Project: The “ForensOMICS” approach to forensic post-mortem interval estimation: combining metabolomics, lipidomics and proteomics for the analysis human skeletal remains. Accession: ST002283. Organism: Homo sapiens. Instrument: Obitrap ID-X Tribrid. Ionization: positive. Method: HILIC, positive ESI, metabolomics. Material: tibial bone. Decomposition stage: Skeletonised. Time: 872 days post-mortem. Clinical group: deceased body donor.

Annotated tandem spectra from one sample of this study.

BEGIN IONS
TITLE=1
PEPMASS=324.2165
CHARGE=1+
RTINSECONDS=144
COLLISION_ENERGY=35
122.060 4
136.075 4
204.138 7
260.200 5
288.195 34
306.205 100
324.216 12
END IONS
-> C18H30NO4+; most likely C18H29NO4 as [M+H]+. No structure assigned.
Assigned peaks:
m/z 122.060 C7H8NO+
m/z 136.075 C8H10NO+ loss of C10H20O3
m/z 204.138 C13H18NO+ loss of C5H12O3
m/z 260.200 C17H26NO+ loss of CH2O2 + H2O
m/z 288.195 C18H26NO2+ loss of 2 H2O
m/z 306.205 C18H28NO3+ loss of H2O
m/z 324.216 precursor

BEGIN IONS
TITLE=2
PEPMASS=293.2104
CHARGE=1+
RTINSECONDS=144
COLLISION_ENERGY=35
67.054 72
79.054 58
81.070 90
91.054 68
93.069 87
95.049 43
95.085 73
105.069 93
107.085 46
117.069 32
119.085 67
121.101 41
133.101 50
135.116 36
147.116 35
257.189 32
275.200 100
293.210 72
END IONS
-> Ion formula C18H29O3+; adduct and structure open.
Assigned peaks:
m/z 67.054 C5H7+
m/z 79.054 C6H7+
m/z 81.070 C6H9+
m/z 91.054 C7H7+
m/z 93.069 C7H9+
m/z 95.049 C6H7O+ loss of C12H22O2
m/z 95.085 C7H11+ loss of C11H18O3
m/z 105.069 C8H9+ loss of C10H20O3
m/z 107.085 C8H11+ loss of C10H18O3
m/z 117.069 C9H9+ loss of C9H20O3
m/z 119.085 C9H11+ loss of C9H18O3
m/z 121.101 C9H13+ loss of C9H16O3
m/z 133.101 C10H13+ loss of C8H16O3
m/z 135.116 C10H15+ loss of C8H14O3
m/z 147.116 C11H15+ loss of C7H14O3
m/z 257.189 C18H25O+ loss of 2 H2O
m/z 275.200 C18H27O2+ loss of H2O
m/z 293.210 precursor

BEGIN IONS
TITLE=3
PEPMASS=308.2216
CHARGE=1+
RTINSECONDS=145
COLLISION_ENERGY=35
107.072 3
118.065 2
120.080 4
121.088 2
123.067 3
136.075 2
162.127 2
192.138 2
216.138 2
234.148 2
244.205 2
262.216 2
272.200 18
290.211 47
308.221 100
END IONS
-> Ion formula C18H30NO3+; adduct and structure open.
Assigned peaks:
m/z 120.080 C8H10N+ loss of C10H20O3
m/z 136.075 C8H10NO+ loss of C10H20O2
m/z 162.127 C11H16N+ loss of C7H14O3
m/z 234.148 C14H20NO2+ loss of C4H10O
m/z 244.205 C17H26N+ loss of CH2O2 + H2O
m/z 272.200 C18H26NO+ loss of 2 H2O
m/z 290.211 C18H28NO2+ loss of H2O
m/z 308.221 precursor

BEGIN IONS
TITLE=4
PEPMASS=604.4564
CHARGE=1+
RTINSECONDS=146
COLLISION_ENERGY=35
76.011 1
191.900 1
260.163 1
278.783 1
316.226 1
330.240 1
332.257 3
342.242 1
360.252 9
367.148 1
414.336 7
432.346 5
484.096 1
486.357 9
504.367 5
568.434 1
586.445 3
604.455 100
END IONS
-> The ion is best explained as C36H62NO6+.
Assigned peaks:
m/z 260.163 C16H22NO2+
m/z 316.226 C20H30NO2+
m/z 332.257 C21H34NO2+
m/z 342.242 C22H32NO2+
m/z 360.252 C22H34NO3+
m/z 414.336 C27H44NO2+ loss of C9H18O4
m/z 432.346 C27H46NO3+ loss of C9H16O3
m/z 486.357 C30H48NO4+ loss of C6H14O2
m/z 504.367 C30H50NO5+ loss of C6H12O
m/z 568.434 C36H58NO4+ loss of 2 H2O
m/z 586.445 C36H60NO5+ loss of H2O
m/z 604.455 precursor

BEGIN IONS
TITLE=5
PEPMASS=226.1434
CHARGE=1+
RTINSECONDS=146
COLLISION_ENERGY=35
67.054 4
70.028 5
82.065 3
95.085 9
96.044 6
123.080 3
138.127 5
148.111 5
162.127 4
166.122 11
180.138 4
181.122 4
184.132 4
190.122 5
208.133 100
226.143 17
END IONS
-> C12H20NO3+; most likely C12H19NO3 as [M+H]+. No structure assigned.
Assigned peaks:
m/z 67.054 C5H7+ loss of C7H13NO3
m/z 70.028 C3H4NO+ loss of C9H16O2
m/z 95.085 C7H11+ loss of C5H9NO3
m/z 96.044 C5H6NO+ loss of C7H14O2
m/z 138.127 C9H16N+ loss of C3H4O3
m/z 148.111 C10H14N+ loss of C2H6O3
m/z 162.127 C11H16N+ loss of CH2O2 + H2O
m/z 166.122 C10H16NO+ loss of C2H4O2
m/z 184.132 C10H18NO2+ loss of C2H2O
m/z 190.122 C12H16NO+ loss of 2 H2O
m/z 208.133 C12H18NO2+ loss of H2O
m/z 226.143 precursor

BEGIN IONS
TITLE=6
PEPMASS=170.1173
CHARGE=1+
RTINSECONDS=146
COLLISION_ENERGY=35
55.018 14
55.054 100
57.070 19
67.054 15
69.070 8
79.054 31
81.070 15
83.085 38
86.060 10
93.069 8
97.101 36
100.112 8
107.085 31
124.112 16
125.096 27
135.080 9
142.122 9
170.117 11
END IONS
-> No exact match. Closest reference: Azelaic acid, O=C(O)CCCCCCCC(=O)O ([M+H-H2O]+ 171.1016), shifted by -0.9840 (+HN -O). (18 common, 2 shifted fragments) That gives C9H16NO2+. Reads as O replaced by NH (such as acid to amide). The scaffold is a hypothesis.
Assigned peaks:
m/z 55.018 C3H3O+ loss of C6H13NO
m/z 55.054 C4H7+ loss of C5H9NO2
m/z 67.054 C5H7+ loss of C4H9NO2
m/z 69.070 C5H9+ loss of C4H7NO2
m/z 79.054 C6H7+ loss of C3H9NO2
m/z 81.070 C6H9+ loss of C3H7NO2
m/z 83.085 C6H11+ loss of C3H5NO2
m/z 86.060 C4H8NO+ loss of C5H8O
m/z 93.069 C7H9+ loss of C2H7NO2
m/z 97.101 C7H13+ loss of C2H3NO2
m/z 100.112 C6H14N+ loss of C3H2O2
m/z 107.085 C8H11+ loss of CH5NO2
m/z 124.112 C8H14N+ loss of CH2O2
m/z 125.096 C8H13O+ loss of CH3NO
m/z 135.080 C9H11O+ loss of H2O + NH3
m/z 170.117 precursor

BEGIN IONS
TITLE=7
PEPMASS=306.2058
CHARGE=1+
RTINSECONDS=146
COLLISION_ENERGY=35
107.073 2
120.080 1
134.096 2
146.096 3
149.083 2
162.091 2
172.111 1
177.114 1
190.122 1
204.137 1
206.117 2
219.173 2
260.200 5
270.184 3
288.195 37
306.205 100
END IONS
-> Ion formula C18H28NO3+; adduct and structure open.
Assigned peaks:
m/z 134.096 C9H12N+ loss of C9H16O3
m/z 146.096 C10H12N+ loss of C8H16O3
m/z 162.091 C10H12NO+ loss of C8H16O2
m/z 206.117 C12H16NO2+ loss of C6H12O
m/z 219.173 C15H23O+ loss of C3H5NO2
m/z 260.200 C17H26NO+ loss of CH2O2
m/z 270.184 C18H24NO+ loss of 2 H2O
m/z 288.195 C18H26NO2+ loss of H2O
m/z 306.205 precursor

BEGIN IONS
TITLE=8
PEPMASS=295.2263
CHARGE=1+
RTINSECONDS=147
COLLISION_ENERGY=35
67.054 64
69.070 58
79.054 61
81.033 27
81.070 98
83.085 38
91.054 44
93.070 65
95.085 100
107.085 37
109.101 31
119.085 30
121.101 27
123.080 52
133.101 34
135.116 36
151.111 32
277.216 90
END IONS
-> Ion formula C18H31O3+; adduct and structure open.
Assigned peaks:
m/z 67.054 C5H7+
m/z 69.070 C5H9+
m/z 79.054 C6H7+
m/z 81.033 C5H5O+
m/z 81.070 C6H9+
m/z 83.085 C6H11+
m/z 91.054 C7H7+
m/z 93.070 C7H9+
m/z 95.085 C7H11+
m/z 107.085 C8H11+ loss of C10H20O3
m/z 109.101 C8H13+ loss of C10H18O3
m/z 119.085 C9H11+ loss of C9H20O3
m/z 121.101 C9H13+ loss of C9H18O3
m/z 123.080 C8H11O+ loss of C10H20O2
m/z 133.101 C10H13+ loss of C8H18O3
m/z 135.116 C10H15+ loss of C8H16O3
m/z 151.111 C10H15O+ loss of C8H16O2
m/z 277.216 C18H29O2+ loss of H2O

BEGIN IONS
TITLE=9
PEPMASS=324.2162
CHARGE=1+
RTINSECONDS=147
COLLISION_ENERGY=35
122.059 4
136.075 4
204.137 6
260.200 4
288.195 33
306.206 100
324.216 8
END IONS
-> C18H30NO4+; most likely C18H29NO4 as [M+H]+. No structure assigned.
Assigned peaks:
m/z 204.137 C13H18NO+ loss of C5H12O3
m/z 260.200 C17H26NO+ loss of CH2O2 + H2O
m/z 288.195 C18H26NO2+ loss of 2 H2O
m/z 306.206 C18H28NO3+ loss of H2O
m/z 324.216 precursor

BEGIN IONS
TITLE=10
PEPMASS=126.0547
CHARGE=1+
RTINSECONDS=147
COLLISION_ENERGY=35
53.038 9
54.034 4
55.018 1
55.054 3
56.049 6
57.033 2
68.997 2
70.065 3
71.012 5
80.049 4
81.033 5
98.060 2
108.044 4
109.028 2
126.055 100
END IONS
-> C6H8NO2+; most likely C6H7NO2 as [M+H]+. No structure assigned.
Assigned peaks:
m/z 53.038 C4H5+ loss of C2H3NO2
m/z 54.034 C3H4N+ loss of C3H4O2
m/z 55.018 C3H3O+ loss of C3H5NO
m/z 55.054 C4H7+ loss of C2HNO2
m/z 56.049 C3H6N+ loss of C3H2O2
m/z 57.033 C3H5O+ loss of C3H3NO
m/z 68.997 C3HO2+ loss of C3H7N
m/z 70.065 C4H8N+ loss of C2O2
m/z 71.012 C3H3O2+ loss of C3H5N
m/z 80.049 C5H6N+ loss of CH2O2
m/z 81.033 C5H5O+ loss of CH3NO
m/z 98.060 C5H8NO+ loss of CO
m/z 108.044 C6H6NO+ loss of H2O
m/z 109.028 C6H5O2+ loss of NH3
m/z 126.055 precursor
Ranked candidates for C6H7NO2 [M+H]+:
2-methyl-4H-1,4-oxazepin-5-one, CC1=CNC(=O)C=CO1, p=0.06
Cc1occc(=O)c1N (in silico), p=0.04
Cc1c(N)occc1=O (in silico), p=0.03
other, p=0.87

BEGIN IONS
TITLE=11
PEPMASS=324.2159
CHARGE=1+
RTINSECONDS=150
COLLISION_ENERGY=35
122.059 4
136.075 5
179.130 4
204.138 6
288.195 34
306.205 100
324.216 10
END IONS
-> C18H30NO4+; most likely C18H29NO4 as [M+H]+. No structure assigned.
Assigned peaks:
m/z 122.059 C7H8NO+
m/z 136.075 C8H10NO+ loss of C10H20O3
m/z 204.138 C13H18NO+ loss of C5H12O3
m/z 288.195 C18H26NO2+ loss of 2 H2O
m/z 306.205 C18H28NO3+ loss of H2O
m/z 324.216 precursor

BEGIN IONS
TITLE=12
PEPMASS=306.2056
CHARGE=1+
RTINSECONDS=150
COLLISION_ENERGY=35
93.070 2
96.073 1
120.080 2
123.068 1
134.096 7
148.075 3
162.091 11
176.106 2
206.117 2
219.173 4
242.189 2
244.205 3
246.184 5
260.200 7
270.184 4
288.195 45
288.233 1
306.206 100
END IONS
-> Ion formula C18H28NO3+; adduct and structure open.
Assigned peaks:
m/z 120.080 C8H10N+ loss of C10H18O3
m/z 134.096 C9H12N+ loss of C9H16O3
m/z 148.075 C9H10NO+ loss of C9H18O2
m/z 162.091 C10H12NO+ loss of C8H16O2
m/z 206.117 C12H16NO2+ loss of C6H12O
m/z 219.173 C15H23O+ loss of C3H5NO2
m/z 242.189 C17H24N+ loss of CH2O2 + H2O
m/z 244.205 C17H26N+ loss of CH2O3
m/z 246.184 C16H24NO+ loss of C2H4O2
m/z 260.200 C17H26NO+ loss of CH2O2
m/z 270.184 C18H24NO+ loss of 2 H2O
m/z 288.195 C18H26NO2+ loss of H2O
m/z 306.206 precursor

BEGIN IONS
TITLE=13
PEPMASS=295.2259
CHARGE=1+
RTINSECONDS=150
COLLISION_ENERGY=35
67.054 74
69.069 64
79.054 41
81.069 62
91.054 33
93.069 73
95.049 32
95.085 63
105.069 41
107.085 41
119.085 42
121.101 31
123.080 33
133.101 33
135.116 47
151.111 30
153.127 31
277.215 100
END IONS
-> C18H31O3+; most likely C18H30O3 as [M+H]+. No structure assigned.
Assigned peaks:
m/z 67.054 C5H7+
m/z 69.069 C5H9+
m/z 79.054 C6H7+
m/z 81.069 C6H9+
m/z 91.054 C7H7+
m/z 93.069 C7H9+
m/z 95.049 C6H7O+
m/z 95.085 C7H11+
m/z 105.069 C8H9+ loss of C10H22O3
m/z 107.085 C8H11+ loss of C10H20O3
m/z 119.085 C9H11+ loss of C9H20O3
m/z 121.101 C9H13+ loss of C9H18O3
m/z 123.080 C8H11O+ loss of C10H20O2
m/z 133.101 C10H13+ loss of C8H18O3
m/z 135.116 C10H15+ loss of C8H16O3
m/z 151.111 C10H15O+ loss of C8H16O2
m/z 153.127 C10H17O+ loss of C8H14O2
m/z 277.215 C18H29O2+ loss of H2O

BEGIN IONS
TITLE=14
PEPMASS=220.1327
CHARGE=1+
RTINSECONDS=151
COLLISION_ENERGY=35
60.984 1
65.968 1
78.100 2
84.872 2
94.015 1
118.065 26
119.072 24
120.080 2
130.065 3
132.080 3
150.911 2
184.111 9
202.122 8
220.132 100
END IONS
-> C13H18NO2+; most likely C13H17NO2 as [M+H]+. No structure assigned.
Assigned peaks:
m/z 118.065 C8H8N+ loss of C5H10O2
m/z 119.072 C8H9N+•
m/z 120.080 C8H10N+ loss of C5H8O2
m/z 130.065 C9H8N+ loss of C4H10O2
m/z 132.080 C9H10N+ loss of C4H8O2
m/z 184.111 C13H14N+ loss of 2 H2O
m/z 202.122 C13H16NO+ loss of H2O
m/z 220.132 precursor

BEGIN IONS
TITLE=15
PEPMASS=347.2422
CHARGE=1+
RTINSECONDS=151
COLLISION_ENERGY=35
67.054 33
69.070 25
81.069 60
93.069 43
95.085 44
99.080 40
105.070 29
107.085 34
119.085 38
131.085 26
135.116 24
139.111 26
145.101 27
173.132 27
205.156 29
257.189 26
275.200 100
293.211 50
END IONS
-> C18H35O6+; most likely C18H34O6 as [M+H]+. No structure assigned.
Assigned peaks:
m/z 67.054 C5H7+
m/z 69.070 C5H9+
m/z 81.069 C6H9+
m/z 93.069 C7H9+
m/z 95.085 C7H11+
m/z 99.080 C6H11O+
m/z 105.070 C8H9+
m/z 107.085 C8H11+
m/z 119.085 C9H11+
m/z 131.085 C10H11+
m/z 135.116 C10H15+
m/z 139.111 C9H15O+
m/z 145.101 C11H13+
m/z 173.132 C13H17+ loss of C5H18O6
m/z 257.189 C18H25O+ loss of H10O5
m/z 275.200 C18H27O2+ loss of H8O4
m/z 293.211 C18H29O3+ loss of 3 H2O

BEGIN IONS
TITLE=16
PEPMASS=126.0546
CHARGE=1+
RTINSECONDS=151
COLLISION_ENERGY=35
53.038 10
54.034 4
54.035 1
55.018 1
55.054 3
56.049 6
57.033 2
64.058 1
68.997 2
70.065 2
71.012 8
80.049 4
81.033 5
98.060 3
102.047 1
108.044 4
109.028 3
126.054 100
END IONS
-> C6H8NO2+; most likely C6H7NO2 as [M+H]+. No structure assigned.
Assigned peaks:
m/z 53.038 C4H5+ loss of C2H3NO2
m/z 54.034 C3H4N+ loss of C3H4O2
m/z 55.018 C3H3O+ loss of C3H5NO
m/z 55.054 C4H7+ loss of C2HNO2
m/z 56.049 C3H6N+ loss of C3H2O2
m/z 57.033 C3H5O+ loss of C3H3NO
m/z 68.997 C3HO2+ loss of C3H7N
m/z 70.065 C4H8N+ loss of C2O2
m/z 71.012 C3H3O2+ loss of C3H5N
m/z 80.049 C5H6N+ loss of CH2O2
m/z 81.033 C5H5O+ loss of CH3NO
m/z 98.060 C5H8NO+ loss of CO
m/z 108.044 C6H6NO+ loss of H2O
m/z 109.028 C6H5O2+ loss of NH3
m/z 126.054 precursor
Ranked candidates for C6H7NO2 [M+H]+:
2-methyl-4H-1,4-oxazepin-5-one, CC1=CNC(=O)C=CO1, p=0.06
Cc1occc(=O)c1N (in silico), p=0.04
Cc1c(N)occc1=O (in silico), p=0.03
other, p=0.87

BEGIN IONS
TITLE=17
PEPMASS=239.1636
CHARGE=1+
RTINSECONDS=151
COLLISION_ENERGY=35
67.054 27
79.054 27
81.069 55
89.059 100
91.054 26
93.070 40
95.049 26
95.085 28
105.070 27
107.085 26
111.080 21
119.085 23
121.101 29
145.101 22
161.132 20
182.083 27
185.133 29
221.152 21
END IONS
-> Ion formula C14H23O3+; adduct and structure open.
Assigned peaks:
m/z 67.054 C5H7+ loss of C9H16O3
m/z 79.054 C6H7+ loss of C8H16O3
m/z 81.069 C6H9+ loss of C8H14O3
m/z 91.054 C7H7+ loss of C7H16O3
m/z 93.070 C7H9+ loss of C7H14O3
m/z 95.049 C6H7O+ loss of C8H16O2
m/z 95.085 C7H11+ loss of C7H12O3
m/z 105.070 C8H9+ loss of C6H14O3
m/z 107.085 C8H11+ loss of C6H12O3
m/z 111.080 C7H11O+ loss of C7H12O2
m/z 119.085 C9H11+ loss of C5H12O3
m/z 121.101 C9H13+ loss of C5H10O3
m/z 145.101 C11H13+ loss of C3H10O3
m/z 161.132 C12H17+ loss of C2H6O3
m/z 185.133 C14H17+ loss of 3 H2O
m/z 221.152 C14H21O2+ loss of H2O

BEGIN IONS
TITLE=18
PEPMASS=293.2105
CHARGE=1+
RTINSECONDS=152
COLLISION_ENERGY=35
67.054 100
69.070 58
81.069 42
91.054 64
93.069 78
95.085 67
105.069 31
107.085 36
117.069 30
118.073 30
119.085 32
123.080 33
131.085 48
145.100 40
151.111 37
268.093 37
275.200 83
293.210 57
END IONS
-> Ion formula C18H29O3+; adduct and structure open. May be an in-source fragment.
Assigned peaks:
m/z 67.054 C5H7+
m/z 69.070 C5H9+
m/z 81.069 C6H9+
m/z 91.054 C7H7+
m/z 93.069 C7H9+
m/z 95.085 C7H11+ loss of C11H18O3
m/z 105.069 C8H9+ loss of C10H20O3
m/z 107.085 C8H11+ loss of C10H18O3
m/z 117.069 C9H9+ loss of C9H20O3
m/z 119.085 C9H11+ loss of C9H18O3
m/z 123.080 C8H11O+ loss of C10H18O2
m/z 131.085 C10H11+ loss of C8H18O3
m/z 145.100 C11H13+ loss of C7H16O3
m/z 151.111 C10H15O+ loss of C8H14O2
m/z 275.200 C18H27O2+ loss of H2O
m/z 293.210 precursor

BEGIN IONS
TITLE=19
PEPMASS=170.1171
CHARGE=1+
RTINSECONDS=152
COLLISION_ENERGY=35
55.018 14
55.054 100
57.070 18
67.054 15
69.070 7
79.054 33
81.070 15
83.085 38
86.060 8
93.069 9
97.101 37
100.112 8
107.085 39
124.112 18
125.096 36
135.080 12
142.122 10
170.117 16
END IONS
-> Level 3: related to the [M+H-H2O]+ ion of Azelaic acid, O=C(O)CCCCCCCC(=O)O, with +HN -O (-0.9840 Da). 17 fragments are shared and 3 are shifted. That gives C9H16NO2+. Most simply O replaced by NH (such as acid to amide), position undetermined. The formula is firmer than the structure.
Assigned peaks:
m/z 55.018 C3H3O+ loss of C6H13NO
m/z 55.054 C4H7+ loss of C5H9NO2
m/z 67.054 C5H7+ loss of C4H9NO2
m/z 69.070 C5H9+ loss of C4H7NO2
m/z 79.054 C6H7+ loss of C3H9NO2
m/z 81.070 C6H9+ loss of C3H7NO2
m/z 83.085 C6H11+ loss of C3H5NO2
m/z 86.060 C4H8NO+ loss of C5H8O
m/z 93.069 C7H9+ loss of C2H7NO2
m/z 97.101 C7H13+ loss of C2H3NO2
m/z 100.112 C6H14N+ loss of C3H2O2
m/z 107.085 C8H11+ loss of CH5NO2
m/z 124.112 C8H14N+ loss of CH2O2
m/z 125.096 C8H13O+ loss of CH3NO
m/z 135.080 C9H11O+ loss of H2O + NH3
m/z 170.117 precursor

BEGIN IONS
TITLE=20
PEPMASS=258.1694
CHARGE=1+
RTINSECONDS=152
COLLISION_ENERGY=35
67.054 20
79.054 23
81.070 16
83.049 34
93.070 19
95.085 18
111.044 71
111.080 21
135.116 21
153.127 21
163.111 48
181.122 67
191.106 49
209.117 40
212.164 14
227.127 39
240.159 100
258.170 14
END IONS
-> C13H24NO4+; most likely C13H23NO4 as [M+H]+. No structure assigned.
Assigned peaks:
m/z 67.054 C5H7+ loss of C8H17NO4
m/z 79.054 C6H7+ loss of C7H17NO4
m/z 81.070 C6H9+ loss of C7H15NO4
m/z 83.049 C5H7O+ loss of C8H17NO3
m/z 93.070 C7H9+ loss of C6H15NO4
m/z 95.085 C7H11+ loss of C6H13NO4
m/z 111.044 C6H7O2+ loss of C7H17NO2
m/z 111.080 C7H11O+ loss of C6H13NO3
m/z 135.116 C10H15+ loss of C3H9NO4
m/z 153.127 C10H17O+ loss of C3H7NO3
m/z 163.111 C11H15O+ loss of C2H9NO3
m/z 181.122 C11H17O2+ loss of C2H7NO2
m/z 191.106 C12H15O2+ loss of CH9NO2
m/z 209.117 C12H17O3+ loss of CH7NO
m/z 212.164 C12H22NO2+ loss of CH2O2
m/z 227.127 C12H19O4+ loss of CH5N
m/z 240.159 C13H22NO3+ loss of H2O
m/z 258.170 precursor

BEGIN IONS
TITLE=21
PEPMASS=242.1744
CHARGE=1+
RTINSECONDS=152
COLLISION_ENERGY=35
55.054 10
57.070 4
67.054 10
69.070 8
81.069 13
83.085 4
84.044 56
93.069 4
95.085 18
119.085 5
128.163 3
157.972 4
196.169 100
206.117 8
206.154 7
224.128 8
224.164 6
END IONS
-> Ion formula C13H24NO3+; adduct and structure open.
Assigned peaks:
m/z 55.054 C4H7+ loss of C9H17NO3
m/z 57.070 C4H9+ loss of C9H15NO3
m/z 67.054 C5H7+ loss of C8H17NO3
m/z 69.070 C5H9+ loss of C8H15NO3
m/z 81.069 C6H9+ loss of C7H15NO3
m/z 84.044 C4H6NO+ loss of C9H18O2
m/z 93.069 C7H9+ loss of C6H15NO3
m/z 95.085 C7H11+ loss of C6H13NO3
m/z 119.085 C9H11+ loss of C4H13NO3
m/z 196.169 C12H22NO+ loss of CH2O2
m/z 206.154 C13H20NO+ loss of 2 H2O
m/z 224.164 C13H22NO2+ loss of H2O

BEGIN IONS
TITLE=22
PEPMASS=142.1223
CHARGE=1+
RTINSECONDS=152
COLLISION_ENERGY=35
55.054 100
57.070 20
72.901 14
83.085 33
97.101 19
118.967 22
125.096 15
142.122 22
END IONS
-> Ion formula C8H16NO+; adduct and structure open.
Assigned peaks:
m/z 55.054 C4H7+ loss of C4H9NO
m/z 57.070 C4H9+ loss of C4H7NO
m/z 83.085 C6H11+ loss of C2H5NO
m/z 97.101 C7H13+ loss of CH3NO
m/z 125.096 C8H13O+ loss of NH3
m/z 142.122 precursor

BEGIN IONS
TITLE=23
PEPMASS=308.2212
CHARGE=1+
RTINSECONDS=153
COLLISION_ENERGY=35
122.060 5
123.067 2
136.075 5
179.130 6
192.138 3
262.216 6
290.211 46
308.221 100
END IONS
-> Ion formula C18H30NO3+; adduct and structure open. Likely class: Pyridines and derivatives.
Assigned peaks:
m/z 122.060 C7H8NO+ loss of C11H22O2
m/z 136.075 C8H10NO+ loss of C10H20O2
m/z 179.130 C11H17NO+•
m/z 192.138 C12H18NO+ loss of C6H12O2
m/z 262.216 C17H28NO+ loss of CH2O2
m/z 290.211 C18H28NO2+ loss of H2O
m/z 308.221 precursor

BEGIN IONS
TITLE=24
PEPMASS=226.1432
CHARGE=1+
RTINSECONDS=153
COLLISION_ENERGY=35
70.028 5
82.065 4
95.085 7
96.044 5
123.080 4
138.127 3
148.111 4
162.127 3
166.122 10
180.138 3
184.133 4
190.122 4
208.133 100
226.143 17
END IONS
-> C12H20NO3+; most likely C12H19NO3 as [M+H]+. No structure assigned.
Assigned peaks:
m/z 70.028 C3H4NO+ loss of C9H16O2
m/z 95.085 C7H11+ loss of C5H9NO3
m/z 96.044 C5H6NO+ loss of C7H14O2
m/z 166.122 C10H16NO+ loss of C2H4O2
m/z 208.133 C12H18NO2+ loss of H2O
m/z 226.143 precursor

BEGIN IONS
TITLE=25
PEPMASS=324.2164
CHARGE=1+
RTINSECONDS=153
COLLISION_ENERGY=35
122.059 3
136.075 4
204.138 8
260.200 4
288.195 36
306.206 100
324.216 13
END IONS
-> C18H30NO4+; most likely C18H29NO4 as [M+H]+. No structure assigned.
Assigned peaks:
m/z 204.138 C13H18NO+ loss of C5H12O3
m/z 288.195 C18H26NO2+ loss of 2 H2O
m/z 306.206 C18H28NO3+ loss of H2O
m/z 324.216 precursor

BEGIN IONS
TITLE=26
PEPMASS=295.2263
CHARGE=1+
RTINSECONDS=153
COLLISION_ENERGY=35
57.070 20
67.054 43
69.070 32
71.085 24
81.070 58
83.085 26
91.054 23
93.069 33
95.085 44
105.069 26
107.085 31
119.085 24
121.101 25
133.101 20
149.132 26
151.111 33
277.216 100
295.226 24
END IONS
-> Ion formula C18H31O3+; adduct and structure open.
Assigned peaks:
m/z 57.070 C4H9+
m/z 67.054 C5H7+
m/z 69.070 C5H9+
m/z 71.085 C5H11+
m/z 81.070 C6H9+
m/z 83.085 C6H11+
m/z 91.054 C7H7+
m/z 93.069 C7H9+
m/z 95.085 C7H11+
m/z 105.069 C8H9+ loss of C10H22O3
m/z 107.085 C8H11+ loss of C10H20O3
m/z 119.085 C9H11+ loss of C9H20O3
m/z 121.101 C9H13+ loss of C9H18O3
m/z 133.101 C10H13+ loss of C8H18O3
m/z 149.132 C11H17+ loss of C7H14O3
m/z 151.111 C10H15O+ loss of C8H16O2
m/z 277.216 C18H29O2+ loss of H2O
m/z 295.226 precursor

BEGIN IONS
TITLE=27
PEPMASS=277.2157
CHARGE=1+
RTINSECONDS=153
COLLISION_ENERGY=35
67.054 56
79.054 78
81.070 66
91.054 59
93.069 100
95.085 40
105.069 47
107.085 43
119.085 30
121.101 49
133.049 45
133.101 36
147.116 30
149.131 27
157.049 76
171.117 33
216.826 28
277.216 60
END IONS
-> Ion formula C18H29O2+; adduct and structure open.
Assigned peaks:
m/z 67.054 C5H7+
m/z 79.054 C6H7+ loss of C12H22O2
m/z 81.070 C6H9+ loss of C12H20O2
m/z 91.054 C7H7+ loss of C11H22O2
m/z 93.069 C7H9+ loss of C11H20O2
m/z 95.085 C7H11+ loss of C11H18O2
m/z 105.069 C8H9+ loss of C10H20O2
m/z 107.085 C8H11+ loss of C10H18O2
m/z 119.085 C9H11+ loss of C9H18O2
m/z 121.101 C9H13+ loss of C9H16O2
m/z 133.101 C10H13+ loss of C8H16O2
m/z 147.116 C11H15+ loss of C7H14O2
m/z 149.131 C11H17+ loss of C7H12O2
m/z 277.216 precursor

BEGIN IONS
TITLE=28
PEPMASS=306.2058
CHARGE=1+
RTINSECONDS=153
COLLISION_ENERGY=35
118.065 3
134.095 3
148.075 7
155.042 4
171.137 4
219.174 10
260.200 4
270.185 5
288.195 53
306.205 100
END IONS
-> Ion formula C18H28NO3+; adduct and structure open.
Assigned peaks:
m/z 118.065 C8H8N+ loss of C10H20O3
m/z 134.095 C9H12N+ loss of C9H16O3
m/z 148.075 C9H10NO+ loss of C9H18O2
m/z 171.137 C10H19O2+ loss of C8H9NO
m/z 219.174 C15H23O+ loss of C3H5NO2
m/z 260.200 C17H26NO+ loss of CH2O2
m/z 270.185 C18H24NO+ loss of 2 H2O
m/z 288.195 C18H26NO2+ loss of H2O
m/z 306.205 precursor

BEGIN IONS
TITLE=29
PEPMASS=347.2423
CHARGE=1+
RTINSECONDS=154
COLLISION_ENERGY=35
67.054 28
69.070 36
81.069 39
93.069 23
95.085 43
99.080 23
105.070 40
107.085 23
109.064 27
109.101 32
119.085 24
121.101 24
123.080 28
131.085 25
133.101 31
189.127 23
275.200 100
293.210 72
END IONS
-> C18H35O6+; most likely C18H34O6 as [M+H]+. No structure assigned. Likely class: Fatty Acyls.
Assigned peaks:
m/z 67.054 C5H7+
m/z 69.070 C5H9+
m/z 81.069 C6H9+
m/z 93.069 C7H9+
m/z 95.085 C7H11+
m/z 99.080 C6H11O+
m/z 105.070 C8H9+
m/z 107.085 C8H11+
m/z 109.064 C7H9O+
m/z 109.101 C8H13+
m/z 119.085 C9H11+
m/z 121.101 C9H13+
m/z 123.080 C8H11O+
m/z 131.085 C10H11+
m/z 133.101 C10H13+
m/z 189.127 C13H17O+ loss of C5H18O5
m/z 275.200 C18H27O2+ loss of H8O4
m/z 293.210 C18H29O3+ loss of 3 H2O
